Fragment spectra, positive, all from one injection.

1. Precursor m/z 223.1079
m=58.066;h=7 <C3H8N+>
m=93.070;h=6 <C7H9+>
m=108.044;h=4 <C6H6NO+>
m=119.049;h=6 <C8H7O+>
m=120.081;h=100 <C8H10N+ phenylalanine immonium>
m=121.065;h=4 <C8H9O+>
m=121.084;h=10
m=134.060;h=3 <C8H8NO+>
m=149.059;h=2 <C9H9O2+>
m=165.055;h=9 <C9H9O3+>
m=166.086;h=62 <C9H12NO2+>
m=167.090;h=7
m=177.102;h=21 <C10H13N2O+>
m=178.106;h=3
m=178.123;h=4
m=201.006;h=2
m=207.149;h=3
m=223.109;h=4 <C11H15N2O3+ (precursor)>
ID: [M+H]+, C11H14N2O3, NCC(=O)NC(Cc1ccccc1)C(=O)O, Glycyl-L-phenylalanine [level 2]. Retention time: 0.9 min.

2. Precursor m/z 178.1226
m=56.965;h=1
m=58.066;h=21 <C3H8N+>
m=59.073;h=2
m=91.054;h=11 <C7H7+>
m=119.049;h=48 <C8H7O+>
m=120.052;h=4
m=128.951;h=3
m=135.946;h=1
m=136.076;h=1
m=140.036;h=2
m=145.028;h=2
m=146.962;h=2
m=149.012;h=2
m=172.953;h=2
m=178.123;h=100 <C11H16NO+ (precursor)>
ID: Ion formula C11H16NO+; adduct and structure open. Retention time: 1.1 min.
Chance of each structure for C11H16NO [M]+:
(3-formylphenyl)methyl-trimethylazanium, C[N+](C)(C)Cc1cccc(C=O)c1 (0.18)
(2-formylphenyl)methyl-trimethylazanium, C[N+](C)(C)Cc1ccccc1C=O (0.18)
trimethyl(phenacyl)azanium, C[N+](C)(C)CC(=O)c1ccccc1 (0.16)
(4-formylphenyl)methyl-trimethylazanium, C[N+](C)(C)Cc1ccc(C=O)cc1 (0.04)
not listed (0.44)

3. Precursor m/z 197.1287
m=85.028;h=17 <C4H5O2+>
m=93.070;h=17 <C7H9+>
m=108.044;h=19 <C6H6NO+>
m=109.065;h=29 <C7H9O+>
m=123.091;h=12 <C7H11N2+>
m=136.039;h=12
m=137.060;h=71 <C8H9O2+>
m=151.075;h=14 <C9H11O2+>
m=151.085;h=15
m=152.070;h=39 <C8H10NO2+>
m=153.102;h=11 <C8H13N2O+>
m=161.107;h=20 <C10H13N2+>
m=174.984;h=15
m=178.049;h=14
m=179.069;h=11
m=179.118;h=49 <C10H15N2O+>
m=180.065;h=18
m=197.128;h=100 <C10H17N2O2+ (precursor)>
ID: Best ion formula, uncertain: C10H17N2O2+. Retention time: 1.4 min.

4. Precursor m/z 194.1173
m=58.066;h=16 <C3H8N+>
m=70.065;h=5 <C4H8N+>
m=81.034;h=16 <C5H5O+>
m=84.081;h=3 <C5H10N+>
m=89.060;h=4
m=105.070;h=7 <C8H9+>
m=107.049;h=5 <C7H7O+>
m=109.028;h=14 <C6H5O2+>
m=129.018;h=3
m=134.096;h=3 <C9H12N+>
m=135.044;h=52 <C8H7O2+>
m=136.047;h=5
m=138.066;h=4
m=145.028;h=5
m=149.059;h=3 <C9H9O2+>
m=170.973;h=3
m=177.054;h=7
m=194.117;h=100 <C11H16NO2+ (precursor)>
ID: Ion formula C11H16NO2+; adduct and structure open. Retention time: 1.1 min.
Chance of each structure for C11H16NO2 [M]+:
(4-carboxyphenyl)methyl-trimethylazanium, C[N+](C)(C)Cc1ccc(C(=O)O)cc1 (0.30)
(3-carboxyphenyl)methyl-trimethylazanium, C[N+](C)(C)Cc1cccc(C(=O)O)c1 (0.04)
not listed (0.66)

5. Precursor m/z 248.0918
m=60.081;h=2
m=72.081;h=3
m=85.028;h=3
m=86.097;h=4
m=107.050;h=2
m=119.049;h=10 <C8H7O+>
m=123.044;h=23 <C7H7O2+>
m=124.087;h=4
m=146.060;h=4
m=147.044;h=13 <C9H7O2+>
m=165.055;h=19 <C9H9O3+>
m=170.034;h=3
m=188.070;h=5 <C11H10NO2+>
m=200.070;h=4 <C12H10NO2+>
m=202.086;h=100 <C12H12NO2+>
m=203.090;h=14
m=220.097;h=2
m=248.094;h=3 <C13H14NO4+ (precursor)>
ID: Likely formula C13H13NO4 ([M+H]+, ion C13H14NO4+). Retention time: 1.3 min.
Chance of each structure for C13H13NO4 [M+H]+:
2-(but-2-ynoylamino)-3-(4-hydroxyphenyl)propanoic acid, CC#CC(=O)NC(Cc1ccc(O)cc1)C(=O)O (0.40)
not listed (0.60)

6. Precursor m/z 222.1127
m=55.055;h=9 <C4H7+>
m=58.066;h=35 <C3H8N+>
m=70.065;h=5 <C4H8N+>
m=72.081;h=6 <C4H10N+>
m=83.086;h=26 <C6H11+>
m=90.977;h=9
m=91.054;h=12 <C7H7+>
m=119.049;h=42 <C8H7O+>
m=135.044;h=11 <C8H7O2+>
m=163.039;h=16 <C9H7O3+>
m=163.075;h=5 <C10H11O2+>
m=164.071;h=10 <C9H10NO2+>
m=178.122;h=41 <C11H16NO+>
m=179.126;h=6
m=192.078;h=6 <C11H12O3+•>
m=204.077;h=6 <C12H12O3+•>
m=205.134;h=7
m=222.112;h=100 <C12H16NO3+ (precursor)>
ID: Ion formula C12H16NO3+; adduct and structure open. Retention time: 1.2 min.
Chance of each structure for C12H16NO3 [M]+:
C[N+](C)(C)CC(=O)c1ccc(C(=O)O)cc1 (in silico) (0.09)
C[N+](C)(C)C(C(=O)O)C(=O)c1ccccc1 (in silico) (0.07)
not listed (0.84)

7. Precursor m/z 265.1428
m=95.049;h=40 <C6H7O+>
m=119.085;h=59 <C9H11+>
m=120.081;h=60
m=121.065;h=40 <C8H9O+>
m=122.071;h=42
m=135.080;h=93 <C9H11O+>
m=147.080;h=45 <C10H11O+>
m=159.081;h=45 <C11H11O+>
m=159.117;h=48 <C12H15+>
m=161.096;h=50 <C11H13O+>
m=165.091;h=48 <C10H13O2+>
m=175.075;h=100 <C11H11O2+>
m=175.112;h=53 <C12H15O+>
m=187.112;h=59 <C13H15O+>
m=201.127;h=47 <C14H17O+>
m=203.106;h=67 <C13H15O2+>
m=247.133;h=56 <C15H19O3+>
m=265.143;h=73 <C15H21O4+ (precursor)>
ID: Formula only (level 4): ion C15H21O4+; adduct uncertain. Retention time: 1.5 min.

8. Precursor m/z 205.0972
m=118.065;h=7 <C8H8N+>
m=132.081;h=5 <C9H10N+>
m=144.081;h=12 <C10H10N+>
m=146.060;h=72 <C9H8NO+>
m=147.045;h=2
m=147.063;h=8
m=159.092;h=8 <C10H11N2+>
m=170.060;h=4 <C11H8NO+>
m=188.071;h=100 <C11H10NO2+>
m=189.074;h=15
ID: Putatively Tryptophan (C11H12N2O2, [M+H]+): NC(Cc1c[nH]c2ccccc12)C(=O)O Alternative with the same formula: O=C(O)CNCc1c[nH]c2ccccc12. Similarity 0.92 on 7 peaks. Retention time: 1.1 min.

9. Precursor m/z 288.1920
m=70.065;h=14 <C4H8N+>
m=72.081;h=44 <C4H10N+>
m=85.029;h=32 <C4H5O2+>
m=86.097;h=100 <C5H12N+>
m=91.054;h=97 <C7H7+>
m=97.028;h=29 <C5H5O2+>
m=112.076;h=27 <C6H10NO+>
m=127.039;h=23 <C6H7O3+>
m=129.102;h=93 <C6H13N2O+>
m=132.102;h=51 <C6H14NO2+>
m=143.118;h=57 <C7H15N2O+>
m=145.049;h=12 <C6H9O4+>
m=157.097;h=29 <C7H13N2O2+>
m=157.134;h=27 <C8H17N2O+>
m=177.055;h=19
m=203.139;h=31 <C9H19N2O3+>
m=271.165;h=33 <C13H23N2O4+>
m=288.191;h=13 <C13H26N3O4+ (precursor)>
ID: Formula only (level 4): C13H25N3O4, [M+H]+. Retention time: 1.7 min.

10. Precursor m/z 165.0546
m=91.054;h=3
m=119.049;h=19 <C8H7O+>
m=120.081;h=7
m=124.087;h=5
m=141.978;h=4
m=147.044;h=100 <C9H7O2+>
m=148.048;h=11
m=148.112;h=2
m=165.055;h=3 <C9H9O3+ (precursor)>
ID: Ion formula C9H9O3+; adduct and structure open. Retention time: 1.2 min.

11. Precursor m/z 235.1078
m=60.045;h=21 <C2H6NO+>
m=72.081;h=5 <C4H10N+>
m=87.055;h=13 <C3H7N2O+>
m=91.054;h=6 <C7H7+>
m=120.081;h=100 <C8H10N+>
m=121.084;h=10
m=144.081;h=8 <C10H10N+>
m=147.044;h=6 <C9H7O2+>
m=160.076;h=6 <C10H10NO+>
m=162.091;h=23 <C10H12NO+>
m=170.081;h=6 <C8H12NO3+>
m=188.092;h=7
m=189.103;h=7 <C11H13N2O+>
m=190.134;h=9
m=207.113;h=47 <C11H15N2O2+>
m=208.116;h=6
m=218.081;h=15 <C12H12NO3+>
m=235.108;h=46 <C12H15N2O3+ (precursor)>
ID: Ion formula C12H15N2O3+; adduct and structure open. Retention time: 1.1 min.

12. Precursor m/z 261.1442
m=69.070;h=3
m=84.045;h=29 <C4H6NO+>
m=86.097;h=100 <C5H12N+>
m=87.100;h=5
m=130.050;h=14 <C5H8NO3+>
m=132.102;h=59 <C6H14NO2+>
m=133.105;h=4
m=170.118;h=3 <C9H16NO2+>
m=198.112;h=15 <C10H16NO3+>
m=244.118;h=12 <C11H18NO5+>
m=261.145;h=12 <C11H21N2O5+ (precursor)>
ID: C11H20N2O5, seen as [M+H]+. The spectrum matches gamma-Glutamylleucine, CC(C)CC(NC(=O)CCC(N)C(=O)O)C(=O)O (MSI level 2). Regioisomers cannot be ruled out by MS2. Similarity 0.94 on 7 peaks. Retention time: 0.9 min.

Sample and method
Source: Mus musculus
Acquired on: Q Exactive
Study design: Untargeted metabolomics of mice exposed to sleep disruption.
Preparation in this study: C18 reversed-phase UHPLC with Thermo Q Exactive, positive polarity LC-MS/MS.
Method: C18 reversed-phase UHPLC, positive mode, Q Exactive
Treatment: sleep disruption (group not specified)
Strain: C57BL/6N
Study: ONR MouseStudy
